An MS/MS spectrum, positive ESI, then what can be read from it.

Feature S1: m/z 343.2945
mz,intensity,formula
308.297,11,
274.904,7,
241.233,24,
240.231,100,C15H30NO+
189.170,7,
183.174,17,C12H23O+
109.102,9,C8H13+
99.046,7,
97.099,7,
81.069,7,C6H9+
What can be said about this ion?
Composition C19H39N2O3+; not identified further. Retention 5.6 min.

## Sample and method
Species: Homo sapiens
Mass spectrometer: maXis
Run details: clinical group: transplant recipients, chronic illness; extract: methanol 100%; time: clinic visit; method: reverse phase C18, ESI positive, maXis Impact HD; treatment: immunosuppressant therapy after organ transplant; side: Right; material: hand skin swab
Title: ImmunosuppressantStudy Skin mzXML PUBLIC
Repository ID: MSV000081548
